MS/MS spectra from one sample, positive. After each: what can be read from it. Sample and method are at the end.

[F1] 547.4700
• add_peak(95.086, 100) <C7H11+>
• add_peak(119.085, 97) <C9H11+>
• add_peak(81.070, 89) <C6H9+>
• add_peak(83.086, 88) <C6H11+>
• add_peak(69.070, 81) <C5H9+>
• add_peak(121.101, 65) <C9H13+>
• add_peak(67.054, 56) <C5H7+>
• add_peak(135.116, 56) <C10H15+>
• add_peak(97.101, 53) <C7H13+>
• add_peak(123.117, 41) <C9H15+>
• add_peak(109.101, 38) <C8H13+>
• add_peak(149.132, 30) <C11H17+>
• add_peak(93.070, 29) <C7H9+>
• add_peak(547.468, 28) <precursor>
• add_peak(237.220, 26)
• add_peak(55.055, 23) <C4H7+>
• add_peak(137.131, 23) <C10H17+>
• add_peak(111.117, 22) <C8H15+>
• add_peak(57.070, 21) <C4H9+>
• add_peak(107.085, 11) <C8H11+>
• add_peak(184.073, 11) <C9H12O4+•>
• add_peak(219.210, 9) <C16H27+>
Assignment: Ion C35H63O4+, likely [M+H-H2O]+ of C35H64O5; structure open. Confidence 0.93. RT = 22.4 min

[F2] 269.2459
• add_peak(269.246, 100) <precursor>
• add_peak(95.085, 45) <C7H11+>
• add_peak(81.070, 26) <C6H9+>
• add_peak(83.086, 26) <C6H11+>
• add_peak(109.101, 25) <C8H13+>
• add_peak(69.070, 24) <C5H9+>
• add_peak(97.101, 23) <C7H13+>
• add_peak(123.116, 14) <C9H15+>
• add_peak(121.101, 9)
• add_peak(57.070, 9) <C4H9+>
• add_peak(137.132, 8) <C10H17+>
• add_peak(149.132, 7)
• add_peak(71.049, 7) <C4H7O+>
• add_peak(135.116, 7)
• add_peak(67.055, 5) <C5H7+>
• add_peak(85.065, 5) <C5H9O+>
• add_peak(163.147, 5)
• add_peak(55.055, 4) <C4H7+>
• add_peak(99.080, 4) <C6H11O+>
• add_peak(93.070, 4)
• add_peak(113.096, 4) <C7H13O+>
• add_peak(71.086, 4) <C5H11+>
Assignment: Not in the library, but it fragments like FOH 18:2 offset by +1.9793 = +O -CH2. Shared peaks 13, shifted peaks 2. So [M+H]+ of C17H32O2. The scaffold is a hypothesis. RT = 22.4 min

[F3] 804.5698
• add_peak(104.070, 100) <C4H10NO2+>
• add_peak(603.532, 52) <C39H71O4+>
• add_peak(95.086, 28) <C7H11+>
• add_peak(184.073, 20) <C5H15NO4P+>
• add_peak(56.050, 18) <C3H6N+>
• add_peak(69.070, 16) <C5H9+>
• add_peak(97.101, 8) <C7H13+>
• add_peak(81.070, 8) <C6H9+>
• add_peak(135.116, 7) <C10H15+>
• add_peak(265.252, 7) <C18H33O+>
• add_peak(247.243, 6)
• add_peak(111.116, 5) <C8H15+>
• add_peak(418.011, 5)
• add_peak(556.194, 5)
• add_peak(123.116, 5) <C9H15+>
• add_peak(429.995, 5)
• add_peak(421.891, 5)
• add_peak(109.101, 5) <C8H13+>
• add_peak(121.101, 5) <C9H13+>
• add_peak(331.832, 4)
Assignment: Ion C43H83NO10P+, likely [M+H]+ of C43H82NO10P; structure open. Confidence 0.90. RT = 22.4 min.
Structure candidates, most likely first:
- CCCCCCCCC=CCCCCCCCC(=O)OCC(COP(=O)(O)OCC(N)(CO)CO)OC(=O)CCCCCCCC=CCCCCCCCC as [M+H]+ 0.30
- CCCCCCCCC=CCCCCCCCC(=O)OCC(COP(=O)(O)OCC(C)C(=O)O)OC(=O)CCCCCCCC=CCCCCCCCC as [M+NH4]+ 0.05
- none of these 0.65

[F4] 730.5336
• add_peak(589.517, 100) <C38H69O4+>
• add_peak(184.073, 93) <C5H15NO4P+>
• add_peak(95.085, 30) <C7H11+>
• add_peak(81.070, 23) <C6H9+>
• add_peak(97.101, 20) <C7H13+>
• add_peak(83.086, 17) <C6H11+>
• add_peak(251.236, 16) <C17H31O+>
• add_peak(69.070, 14) <C5H9+>
• add_peak(265.251, 14)
• add_peak(121.101, 14) <C9H13+>
• add_peak(109.101, 13) <C8H13+>
• add_peak(135.116, 11) <C10H15+>
• add_peak(111.117, 11) <C8H15+>
• add_peak(67.055, 11) <C5H7+>
• add_peak(149.132, 8) <C11H17+>
• add_peak(123.116, 7) <C9H15+>
• add_peak(57.071, 6) <C4H9+>
• add_peak(294.278, 4) <C19H36NO+>
Assignment: The ion is C40H77NO8P+. Likely class: Glycerophospholipids. Confidence 1.00. RT = 22.3 min

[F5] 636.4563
• add_peak(495.439, 100) <C31H59O4+>
• add_peak(97.101, 21) <C7H13+>
• add_peak(95.086, 20) <C7H11+>
• add_peak(81.070, 17) <C6H9+>
• add_peak(109.101, 16) <C8H13+>
• add_peak(83.086, 16) <C6H11+>
• add_peak(123.116, 15) <C9H15+>
• add_peak(57.070, 13) <C4H9+>
• add_peak(111.117, 12) <C8H15+>
• add_peak(71.086, 11) <C5H11+>
• add_peak(137.132, 8) <C10H17+>
• add_peak(69.070, 8) <C5H9+>
• add_peak(85.101, 8) <C6H13+>
• add_peak(67.055, 5) <C5H7+>
Assignment: Lipid: PE 28:0 (C33H66NO8P, [M+H]+). RT = 22.4 min

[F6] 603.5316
• add_peak(95.086, 100) <C7H11+>
• add_peak(81.070, 73) <C6H9+>
• add_peak(69.070, 70) <C5H9+>
• add_peak(83.086, 65) <C6H11+>
• add_peak(97.101, 53) <C7H13+>
• add_peak(109.101, 46) <C8H13+>
• add_peak(67.055, 42) <C5H7+>
• add_peak(135.116, 32) <C10H15+>
• add_peak(121.101, 32) <C9H13+>
• add_peak(55.055, 29) <C4H7+>
• add_peak(57.070, 23) <C4H9+>
• add_peak(603.536, 22) <precursor>
• add_peak(123.116, 19) <C9H15+>
• add_peak(149.132, 17) <C11H17+>
• add_peak(93.070, 17) <C7H9+>
• add_peak(111.117, 15) <C8H15+>
• add_peak(265.251, 15)
• add_peak(107.085, 14) <C8H11+>
• add_peak(71.086, 13) <C5H11+>
• add_peak(85.101, 12) <C6H13+>
• add_peak(247.241, 8) <C18H31+>
• add_peak(79.054, 8) <C6H7+>
Assignment: The ion is C39H71O4+. Confidence 1.00. RT = 22.4 min

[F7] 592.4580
• add_peak(334.239, 100) <C17H36NO3S+>
• add_peak(320.224, 67) <C16H34NO3S+>
• add_peak(124.006, 42) <C2H6NO3S+>
• add_peak(133.064, 40) <C9H9O+>
• add_peak(352.250, 39) <C17H38NO4S+>
• add_peak(338.234, 27)
• add_peak(556.435, 17)
• add_peak(119.085, 12) <C9H11+>
• add_peak(109.101, 12) <C8H13+>
• add_peak(95.086, 9) <C7H11+>
• add_peak(574.450, 8) <C32H64NO5S+ loss of H2O>
• add_peak(81.070, 8) <C6H9+>
• add_peak(123.117, 6) <C9H15+>
• add_peak(83.086, 6) <C6H11+>
• add_peak(451.338, 6)
• add_peak(97.101, 5) <C7H13+>
• add_peak(57.070, 5) <C4H9+>
• add_peak(279.122, 5)
• add_peak(67.054, 5) <C5H7+>
• add_peak(69.070, 4) <C5H9+>
• add_peak(238.253, 4) <C16H32N+>
Assignment: Ion C32H66NO6S+, likely [M+H]+ of C32H65NO6S; structure open. Likely class: Fatty Acyls. Confidence 0.92. RT = 22.4 min.
Structure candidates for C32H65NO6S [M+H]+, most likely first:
- CC(C)CCCCCCCCCCCC(O)C(CS(=O)(=O)O)NC(=O)C(O)CCCCCCCCCCC(C)C 0.23
- CCCCCCCCCCCCCCC(O)C(CS(=O)(=O)O)NC(=O)C(O)CCCCCCCCCCCCC 0.03
- none of these 0.74

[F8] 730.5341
• add_peak(184.073, 100) <C5H15NO4P+>
• add_peak(589.516, 100) <C38H69O4+>
• add_peak(95.086, 30) <C7H11+>
• add_peak(69.070, 23) <C5H9+>
• add_peak(81.070, 20) <C6H9+>
• add_peak(83.086, 19) <C6H11+>
• add_peak(109.101, 19) <C8H13+>
• add_peak(97.101, 19) <C7H13+>
• add_peak(121.101, 15) <C9H13+>
• add_peak(135.116, 14) <C10H15+>
• add_peak(67.055, 12) <C5H7+>
• add_peak(251.236, 12) <C17H31O+>
• add_peak(265.252, 12) <C18H33O+>
• add_peak(111.117, 11) <C8H15+>
• add_peak(149.132, 9) <C11H17+>
• add_peak(57.070, 8) <C4H9+>
• add_peak(294.278, 7) <C19H36NO+>
• add_peak(55.055, 7) <C4H7+>
• add_peak(339.288, 6) <C21H39O3+>
• add_peak(107.085, 6) <C8H11+>
• add_peak(137.132, 6) <C10H17+>
• add_peak(123.116, 6) <C9H15+>
Assignment: The ion is C40H77NO8P+. Likely class: Glycerophospholipids. Confidence 0.99. RT = 22.5 min

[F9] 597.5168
• add_peak(115.086, 100) <C5H11N2O+>
• add_peak(70.066, 30) <C4H8N+>
• add_peak(337.283, 15) <C20H37N2O2+>
• add_peak(355.294, 8) <C20H39N2O3+>
• add_peak(338.267, 7) <C20H36NO3+>
• add_peak(351.299, 7) <C21H39N2O2+>
• add_peak(319.273, 7) <C20H35N2O+>
• add_peak(116.070, 6) <C5H10NO2+>
• add_peak(369.309, 4) <C21H41N2O3+>
Assignment: The ion is C35H69N2O5+. Confidence 1.00. RT = 22.3 min

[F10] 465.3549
• add_peak(109.101, 100) <C8H13+>
• add_peak(67.055, 46) <C5H7+>
• add_peak(81.070, 21) <C6H9+>
• add_peak(173.117, 19) <C9H17O3+>
• add_peak(95.086, 17) <C7H11+>
• add_peak(465.353, 16) <precursor>
• add_peak(121.101, 15) <C9H13+>
• add_peak(97.101, 15) <C7H13+>
• add_peak(69.070, 14) <C5H9+>
• add_peak(83.086, 14) <C6H11+>
• add_peak(135.117, 13) <C10H15+>
• add_peak(137.095, 5) <C9H13O+>
• add_peak(123.117, 5) <C9H15+>
• add_peak(137.132, 5) <C10H17+>
• add_peak(219.210, 4) <C16H27+>
• add_peak(57.070, 4) <C4H9+>
• add_peak(71.086, 4) <C5H11+>
• add_peak(93.070, 4) <C7H9+>
Assignment: Best formula C28H48O5 as [M+H]+; not identified further. RT = 22.3 min

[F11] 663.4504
• add_peak(495.264, 100) <C30H40O4P+>
• add_peak(551.327, 100) <C34H48O4P+>
• add_peak(607.388, 39) <C38H56O4P+ loss of C4H8>
• add_peak(439.202, 26) <C26H32O4P+>
• add_peak(663.450, 8) <precursor>
Assignment: Neutral formula C42H63O4P ([M+H]+); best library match Tris(2,4-di-tert-butylphenyl)phosphate, SMILES CC(C)(C)c1ccc(OP(=O)(Oc2ccc(C(C)(C)C)cc2C(C)(C)C)Oc2ccc(C(C)(C)C)cc2C(C)(C)C)c(C(C)(C)C)c1. RT = 22.3 min

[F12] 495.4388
• add_peak(95.086, 100) <C7H11+>
• add_peak(57.070, 93) <C4H9+>
• add_peak(97.101, 87) <C7H13+>
• add_peak(81.070, 87) <C6H9+>
• add_peak(71.086, 86) <C5H11+>
• add_peak(109.101, 74) <C8H13+>
• add_peak(83.086, 69) <C6H11+>
• add_peak(495.439, 64) <precursor>
• add_peak(123.116, 58) <C9H15+>
• add_peak(85.101, 56) <C6H13+>
• add_peak(69.070, 51) <C5H9+>
• add_peak(111.117, 39) <C8H15+>
• add_peak(67.055, 28) <C5H7+>
• add_peak(137.132, 25) <C10H17+>
• add_peak(55.055, 16) <C4H7+>
• add_peak(151.148, 6) <C11H19+>
• add_peak(383.140, 6)
• add_peak(439.203, 5)
• add_peak(125.132, 4) <C9H17+>
Assignment: The ion is C31H59O4+. Confidence 1.00. RT = 22.3 min

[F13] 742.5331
• add_peak(339.288, 100) <C21H39O3+>
• add_peak(601.516, 65) <C39H69O4+>
• add_peak(95.086, 49) <C7H11+>
• add_peak(81.070, 41) <C6H9+>
• add_peak(109.101, 28) <C8H13+>
• add_peak(184.073, 25) <C5H15NO4P+>
• add_peak(67.055, 25) <C5H7+>
• add_peak(97.101, 24) <C7H13+>
• add_peak(83.086, 23) <C6H11+>
• add_peak(69.070, 18) <C5H9+>
• add_peak(265.252, 15) <C18H33O+>
• add_peak(123.117, 14) <C9H15+>
• add_peak(121.101, 13) <C9H13+>
• add_peak(135.116, 13) <C10H15+>
• add_peak(306.278, 12) <C20H36NO+>
• add_peak(163.147, 12) <C12H19+>
• add_peak(245.226, 10) <C18H29+>
• add_peak(97.065, 9) <C6H9O+>
• add_peak(137.131, 9) <C10H17+>
• add_peak(57.070, 8) <C4H9+>
• add_peak(55.055, 7) <C4H7+>
• add_peak(337.272, 7) <C21H37O3+>
Assignment: The ion is C41H77NO8P+. Likely class: Glycerophospholipids. Confidence 0.99. RT = 22.3 min

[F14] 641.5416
• add_peak(115.086, 100) <C5H11N2O+>
• add_peak(70.065, 19) <C4H8N+>
• add_peak(365.314, 17) <C22H41N2O2+>
• add_peak(366.299, 11) <C22H40NO3+>
• add_peak(383.325, 8) <C22H43N2O3+>
• add_peak(116.070, 8) <C5H10NO2+>
• add_peak(347.304, 7) <C22H39N2O+>
• add_peak(351.299, 5) <C21H39N2O2+>
Assignment: Ion C37H73N2O6+, likely [M+H]+ of C37H72N2O6; structure open. Confidence 0.92. RT = 22.5 min.
Structure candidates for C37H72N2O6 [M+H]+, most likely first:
- CC(C)CCCCCCCCCCCC(CC(=O)NC(CCCN)C(=O)O)OC(=O)CC(O)CCCCCCCCCC(C)C (in silico) 0.12
- CC(C)CCCCCCCCCCCC(O)CC(=O)NC(CCCN)C(=O)OC(CCCCCCCCCC(C)C)CC(=O)O (in silico) 0.04
- none of these 0.84

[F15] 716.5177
• add_peak(575.500, 100) <C37H67O4+>
• add_peak(95.086, 27) <C7H11+>
• add_peak(81.070, 26) <C6H9+>
• add_peak(83.086, 24) <C6H11+>
• add_peak(135.116, 21) <C10H15+>
• add_peak(69.070, 19) <C5H9+>
• add_peak(97.101, 18) <C7H13+>
• add_peak(121.101, 17) <C9H13+>
• add_peak(109.101, 17) <C8H13+>
• add_peak(67.055, 15) <C5H7+>
• add_peak(251.236, 13) <C17H31O+>
• add_peak(184.073, 11) <C5H15NO4P+>
• add_peak(237.220, 10) <C16H29O+>
• add_peak(111.117, 10) <C8H15+>
• add_peak(149.132, 9) <C11H17+>
• add_peak(123.117, 9) <C9H15+>
• add_peak(265.250, 8)
• add_peak(57.070, 8) <C4H9+>
• add_peak(137.132, 7) <C10H17+>
• add_peak(55.055, 6) <C4H7+>
• add_peak(93.070, 6) <C7H9+>
• add_peak(107.085, 6) <C8H11+>
Assignment: The ion is C39H75NO8P+. Confidence 1.00. RT = 22.3 min

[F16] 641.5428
• add_peak(115.086, 100) <C5H11N2O+>
• add_peak(70.066, 18) <C4H8N+>
• add_peak(365.314, 17) <C22H41N2O2+>
• add_peak(366.298, 11) <C22H40NO3+>
• add_peak(347.304, 8) <C22H39N2O+>
• add_peak(383.325, 8) <C22H43N2O3+>
• add_peak(116.070, 7) <C5H10NO2+>
• add_peak(351.299, 4) <C21H39N2O2+>
• add_peak(159.076, 4) <C6H11N2O3+>
Assignment: Ion C37H73N2O6+, likely [M+H]+ of C37H72N2O6; structure open. Confidence 0.92. RT = 22.3 min.
Structure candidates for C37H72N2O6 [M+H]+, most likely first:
- CC(C)CCCCCCCCCCCC(CC(=O)NC(CCCN)C(=O)O)OC(=O)CC(O)CCCCCCCCCC(C)C (in silico) 0.12
- CC(C)CCCCCCCCCCCC(O)CC(=O)NC(CCCN)C(=O)OC(CCCCCCCCCC(C)C)CC(=O)O (in silico) 0.04
- none of these 0.84

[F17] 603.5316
• add_peak(95.086, 100) <C7H11+>
• add_peak(81.070, 72) <C6H9+>
• add_peak(69.070, 70) <C5H9+>
• add_peak(83.086, 65) <C6H11+>
• add_peak(97.101, 50) <C7H13+>
• add_peak(67.055, 46) <C5H7+>
• add_peak(109.101, 44) <C8H13+>
• add_peak(121.101, 36) <C9H13+>
• add_peak(135.116, 30) <C10H15+>
• add_peak(55.055, 29) <C4H7+>
• add_peak(57.070, 26) <C4H9+>
• add_peak(603.533, 23) <precursor>
• add_peak(111.117, 20) <C8H15+>
• add_peak(123.116, 20) <C9H15+>
• add_peak(149.132, 19) <C11H17+>
• add_peak(265.252, 17) <C18H33O+>
• add_peak(93.070, 15) <C7H9+>
• add_peak(107.085, 14) <C8H11+>
• add_peak(85.101, 11) <C6H13+>
• add_peak(71.086, 10) <C5H11+>
• add_peak(163.148, 9) <C12H19+>
• add_peak(247.241, 9) <C18H31+>
Assignment: Ion C39H71O4+, likely [M+H-H2O]+ of C39H72O5; structure open. Confidence 0.95. RT = 22.3 min

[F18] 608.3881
• add_peak(467.371, 100) <C28H51O5+>
• add_peak(109.101, 42) <C8H13+>
• add_peak(173.117, 20) <C9H17O3+>
• add_peak(184.072, 14) <C5H15NO4P+>
• add_peak(67.055, 13) <C5H7+>
• add_peak(95.086, 12) <C7H11+>
• add_peak(155.106, 10) <C9H15O2+>
• add_peak(71.086, 9) <C5H11+>
• add_peak(81.070, 8) <C6H9+>
• add_peak(57.070, 8) <C4H9+>
• add_peak(239.236, 8) <C16H31O+>
• add_peak(83.086, 7) <C6H11+>
• add_peak(313.272, 6)
• add_peak(229.143, 6) <C12H21O4+>
• add_peak(198.149, 6) <C11H20NO2+>
• add_peak(180.138, 6) <C11H18NO+>
• add_peak(352.151, 5) <C14H27NO7P+>
• add_peak(85.101, 5) <C6H13+>
• add_peak(119.085, 4) <C9H11+>
• add_peak(123.117, 4) <C9H15+>
• add_peak(69.070, 4) <C5H9+>
Assignment: The ion is C30H59NO9P+. Confidence 0.99. RT = 22.3 min

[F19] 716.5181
• add_peak(575.501, 100) <C37H67O4+>
• add_peak(95.086, 30) <C7H11+>
• add_peak(81.070, 21) <C6H9+>
• add_peak(83.086, 19) <C6H11+>
• add_peak(121.101, 18) <C9H13+>
• add_peak(135.116, 17) <C10H15+>
• add_peak(69.070, 16) <C5H9+>
• add_peak(97.101, 16) <C7H13+>
• add_peak(109.101, 16) <C8H13+>
• add_peak(67.055, 13) <C5H7+>
• add_peak(184.072, 11) <C5H15NO4P+>
• add_peak(251.236, 10) <C17H31O+>
• add_peak(123.117, 9) <C9H15+>
• add_peak(111.117, 8) <C8H15+>
• add_peak(265.251, 8)
• add_peak(149.132, 8) <C11H17+>
• add_peak(237.221, 7) <C16H29O+>
• add_peak(137.132, 6) <C10H17+>
• add_peak(55.055, 6) <C4H7+>
• add_peak(93.070, 5) <C7H9+>
• add_peak(57.070, 5) <C4H9+>
• add_peak(107.085, 5) <C8H11+>
Assignment: The ion is C39H75NO8P+. Likely class: Glycerophospholipids. Confidence 1.00. RT = 22.5 min

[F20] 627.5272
• add_peak(115.086, 100) <C5H11N2O+>
• add_peak(351.299, 21) <C21H39N2O2+>
• add_peak(70.065, 18) <C4H8N+>
• add_peak(352.282, 14)
• add_peak(369.309, 10) <C21H41N2O3+>
• add_peak(333.288, 9)
• add_peak(116.070, 8) <C5H10NO2+>
Assignment: Ion C36H71N2O6+, likely [M+H]+ of C36H70N2O6; structure open. Confidence 0.92. RT = 22.4 min

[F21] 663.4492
• add_peak(551.326, 100) <C34H48O4P+>
• add_peak(495.264, 91) <C30H40O4P+>
• add_peak(607.388, 45) <C38H56O4P+ loss of C4H8>
• add_peak(439.202, 22) <C26H32O4P+>
• add_peak(663.449, 8) <precursor>
Assignment: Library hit: Tris(2,4-di-tert-butylphenyl)phosphate; C42H63O4P; [M+H]+; CC(C)(C)c1ccc(OP(=O)(Oc2ccc(C(C)(C)C)cc2C(C)(C)C)Oc2ccc(C(C)(C)C)cc2C(C)(C)C)c(C(C)(C)C)c1. RT = 22.4 min

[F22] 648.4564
• add_peak(507.442, 100) <C32H59O4+>
• add_peak(95.086, 25) <C7H11+>
• add_peak(81.070, 21) <C6H9+>
• add_peak(97.101, 18) <C7H13+>
• add_peak(184.072, 16) <C5H15NO4P+>
• add_peak(83.086, 16) <C6H11+>
• add_peak(109.101, 15) <C8H13+>
• add_peak(57.070, 14) <C4H9+>
• add_peak(121.101, 13) <C9H13+>
• add_peak(135.116, 13) <C10H15+>
• add_peak(123.116, 13) <C9H15+>
• add_peak(69.070, 13) <C5H9+>
• add_peak(111.117, 11) <C8H15+>
• add_peak(71.086, 11) <C5H11+>
• add_peak(137.132, 9) <C10H17+>
• add_peak(67.055, 8) <C5H7+>
• add_peak(85.101, 8) <C6H13+>
• add_peak(223.205, 7) <C15H27O+>
• add_peak(211.205, 6) <C14H27O+>
• add_peak(149.131, 5) <C11H17+>
• add_peak(266.248, 4) <C17H32NO+>
Assignment: The ion is C34H67NO8P+. Likely class: Glycerophospholipids. Confidence 1.00. RT = 22.4 min

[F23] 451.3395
• add_peak(95.086, 100) <C7H11+>
• add_peak(67.055, 16) <C5H7+>
• add_peak(69.070, 14) <C5H9+>
• add_peak(81.070, 14) <C6H9+>
• add_peak(121.101, 13) <C9H13+>
• add_peak(83.086, 13) <C6H11+>
• add_peak(97.101, 11) <C7H13+>
• add_peak(159.101, 11) <C8H15O3+>
• add_peak(109.101, 10) <C8H13+>
• add_peak(135.117, 9) <C10H15+>
• add_peak(141.091, 9) <C8H13O2+>
• add_peak(93.070, 8) <C7H9+>
• add_peak(451.339, 8) <precursor>
• add_peak(57.070, 4) <C4H9+>
• add_peak(107.085, 4) <C8H11+>
Assignment: The ion is C27H47O5+. May be an in-source fragment. Confidence 0.96. RT = 22.5 min

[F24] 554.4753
• add_peak(76.040, 100) <C2H6NO2+>
• add_peak(312.289, 48) <C19H38NO2+>
• add_peak(312.252, 46) <C18H34NO3+>
• add_peak(219.209, 12)
• add_peak(83.086, 10) <C6H11+>
• add_peak(97.101, 10) <C7H13+>
• add_peak(237.221, 9) <C16H29O+>
• add_peak(135.117, 9) <C10H15+>
• add_peak(92.071, 7) <C3H10NO2+>
• add_peak(69.070, 6) <C5H9+>
• add_peak(241.891, 5)
• add_peak(121.101, 5) <C9H13+>
Assignment: The ion is C33H64NO5+. Likely class: Carboxylic acids and derivatives. Confidence 1.00. RT = 22.3 min

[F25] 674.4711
• add_peak(533.454, 100) <C34H61O4+>
• add_peak(184.073, 33) <C5H15NO4P+>
• add_peak(81.070, 22) <C6H9+>
• add_peak(95.086, 20) <C7H11+>
• add_peak(83.086, 20) <C6H11+>
• add_peak(121.101, 17) <C9H13+>
• add_peak(97.101, 17) <C7H13+>
• add_peak(109.101, 15) <C8H13+>
• add_peak(123.117, 15) <C9H15+>
• add_peak(135.116, 14) <C10H15+>
• add_peak(69.070, 14) <C5H9+>
• add_peak(67.055, 13) <C5H7+>
• add_peak(237.220, 12) <C16H29O+>
• add_peak(480.439, 11) <C30H58NO3+>
• add_peak(223.204, 8)
• add_peak(219.210, 4) <C16H27+>
• add_peak(57.070, 4) <C4H9+>
Assignment: The ion is C36H69NO8P+. Confidence 0.98. RT = 22.4 min

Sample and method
Organism: Maribacter dokdonensis
Acquired on: Q Exactive Plus
Preparation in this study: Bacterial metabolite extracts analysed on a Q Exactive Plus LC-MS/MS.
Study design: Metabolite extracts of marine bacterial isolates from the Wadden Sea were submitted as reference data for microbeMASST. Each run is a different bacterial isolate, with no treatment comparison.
Setting: Wadden Sea isolate
Material: bacterial metabolite extract
Title: microbeMASST submission MPI Bremen
Keywords: Bacteria, Metabolite extract
